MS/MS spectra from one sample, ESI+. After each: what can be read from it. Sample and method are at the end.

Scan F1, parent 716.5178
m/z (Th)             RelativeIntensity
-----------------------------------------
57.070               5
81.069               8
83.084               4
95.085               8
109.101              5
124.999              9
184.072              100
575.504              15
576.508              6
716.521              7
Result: Ion formula C39H75NO8P+; adduct and structure open. Elutes at 13.1 min.
Peak assignments: 57.070 C4H9+ | 81.069 C6H9+ | 95.085 C7H11+ | 109.101 C8H13+ | 124.999 C2H6O4P+ | 184.072 C5H15NO4P+ | 716.521 C39H75NO8P+ precursor

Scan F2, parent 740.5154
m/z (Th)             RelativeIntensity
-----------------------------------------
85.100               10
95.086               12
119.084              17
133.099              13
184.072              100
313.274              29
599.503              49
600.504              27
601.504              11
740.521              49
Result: Ion formula C41H75NO8P+; adduct and structure open. Likely class: Glycerophospholipids. Elutes at 12.8 min.
Peak assignments: 85.100 C6H13+ | 95.086 C7H11+ | 119.084 C9H11+ | 133.099 C10H13+ | 184.072 C5H15NO4P+ | 313.274 C19H37O3+ | 599.503 C39H67O4+ | 740.521 C41H75NO8P+ precursor

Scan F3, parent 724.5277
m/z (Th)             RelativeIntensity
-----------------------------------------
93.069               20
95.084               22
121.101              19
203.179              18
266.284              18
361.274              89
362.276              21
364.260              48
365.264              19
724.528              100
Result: Ion formula C41H75NO7P+; adduct and structure open. Likely class: Glycerophospholipids. Elutes at 13.5 min.
Peak assignments: 93.069 C7H9+ | 95.084 C7H11+ | 121.101 C9H13+ | 203.179 C15H23+ | 266.284 C18H36N+ | 724.528 C41H75NO7P+ precursor

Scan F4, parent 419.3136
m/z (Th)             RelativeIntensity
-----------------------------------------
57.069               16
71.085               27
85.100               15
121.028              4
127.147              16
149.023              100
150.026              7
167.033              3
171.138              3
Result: Formula C26H42O4, ion [M+H]+. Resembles Diisononyl phthalate (CC(C)CCCCCCOC(=O)c1ccccc1C(=O)OCCCCCCC(C)C) but not peak for peak; possibly an isomer. Could also be Maxacalcitol (C=C1C(=CC=C2CCCC3(C)C2CCC3C(C)OCCC(C)(C)O)CC(O)CC1O). Elutes at 11.5 min.
Peak assignments: 57.069 C4H9+ | 71.085 C5H11+ | 85.100 C6H13+ | 121.028 C7H5O2+ | 149.023 C8H5O3+

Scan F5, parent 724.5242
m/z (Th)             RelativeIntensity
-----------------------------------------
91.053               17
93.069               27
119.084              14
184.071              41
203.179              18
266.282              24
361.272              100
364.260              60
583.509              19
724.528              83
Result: Ion formula C41H75NO7P+; adduct and structure open. Elutes at 12.8 min.
Peak assignments: 91.053 C7H7+ | 93.069 C7H9+ | 184.071 C5H15NO4P+ | 203.179 C15H23+ | 266.282 C18H36N+ | 361.272 C23H37O3+ | 724.528 C41H75NO7P+ precursor

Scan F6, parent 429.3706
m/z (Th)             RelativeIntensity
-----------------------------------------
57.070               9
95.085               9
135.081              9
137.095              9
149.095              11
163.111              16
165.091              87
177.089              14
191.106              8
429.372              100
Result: Ion formula C29H49O2+; adduct and structure open. Elutes at 11.8 min.
Possible structures for C29H48O2 [M+H]+ (probability): 0.26 Cc1c(C)c2c(c(C)c1O)CCC(C)(C=CCC(C)CCCC(C)CCCC(C)C)O2 | 0.74 none of these
Peak assignments: 57.070 C4H9+ | 95.085 C7H11+ | 135.081 C9H11O+ | 137.095 C9H13O+ | 149.095 C10H13O+ | 163.111 C11H15O+ | 165.091 C10H13O2+ | 177.089 C11H13O2+ | 191.106 C12H15O2+ | 429.372 C29H49O2+ precursor

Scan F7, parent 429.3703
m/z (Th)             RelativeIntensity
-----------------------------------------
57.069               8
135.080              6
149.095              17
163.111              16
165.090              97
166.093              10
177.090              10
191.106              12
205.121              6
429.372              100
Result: Ion formula C29H49O2+; adduct and structure open. Likely class: Prenol lipids. Elutes at 11.9 min.
Possible structures for C29H48O2 [M+H]+ (probability): 0.26 Cc1c(C)c2c(c(C)c1O)CCC(C)(C=CCC(C)CCCC(C)CCCC(C)C)O2 | 0.74 none of these
Peak assignments: 57.069 C4H9+ | 135.080 C9H11O+ | 149.095 C10H13O+ | 163.111 C11H15O+ | 165.090 C10H13O2+ | 177.090 C11H13O2+ | 191.106 C12H15O2+ | 205.121 C13H17O2+ | 429.372 C29H49O2+ precursor

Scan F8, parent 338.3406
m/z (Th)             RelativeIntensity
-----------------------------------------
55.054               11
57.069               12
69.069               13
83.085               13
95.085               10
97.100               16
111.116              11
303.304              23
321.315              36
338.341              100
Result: C22H43NO, seen as [M+H]+: FA 22:1 amide. Elutes at 11.2 min.
Peak assignments: 55.054 C4H7+ | 57.069 C4H9+ | 69.069 C5H9+ | 83.085 C6H11+ | 95.085 C7H11+ | 97.100 C7H13+ | 111.116 C8H15+ | 303.304 C22H39+ | 321.315 C22H41O+ | 338.341 C22H44NO+ precursor

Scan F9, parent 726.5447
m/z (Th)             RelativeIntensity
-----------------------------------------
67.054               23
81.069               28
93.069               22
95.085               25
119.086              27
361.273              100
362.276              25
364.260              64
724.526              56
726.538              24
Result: C41H77NO7P+; most likely C41H76NO7P as [M+H]+. No structure assigned. Likely class: Glycerophospholipids. Elutes at 13.7 min.
Peak assignments: 67.054 C5H7+ | 81.069 C6H9+ | 93.069 C7H9+ | 95.085 C7H11+ | 119.086 C9H11+ | 361.273 C23H37O3+ | 726.538 C41H77NO7P+ precursor

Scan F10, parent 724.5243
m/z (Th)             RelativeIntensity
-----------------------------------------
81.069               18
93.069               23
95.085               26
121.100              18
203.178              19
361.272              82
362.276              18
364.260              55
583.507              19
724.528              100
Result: Ion formula C41H75NO7P+; adduct and structure open. Elutes at 14.6 min.
Peak assignments: 81.069 C6H9+ | 93.069 C7H9+ | 95.085 C7H11+ | 121.100 C9H13+ | 203.178 C15H23+ | 361.272 C23H37O3+ | 583.507 C39H67O3+ | 724.528 C41H75NO7P+ precursor

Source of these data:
Organism or sample type: Mus musculus
Mass spectrometer: impact II
Preparation in this study: 10 mg tissue extracted with acetonitrile:methanol:water 2:2:1, dried, resuspended in acetonitrile-water 1:1; RP C18 UHPLC (BEH C18) on Bruker Impact II QTOF, positive mode.
Method: reversed-phase C18, positive mode, Impact II QTOF
Material: lung
Title: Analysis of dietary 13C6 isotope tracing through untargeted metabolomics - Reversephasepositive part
Tags: Kidney
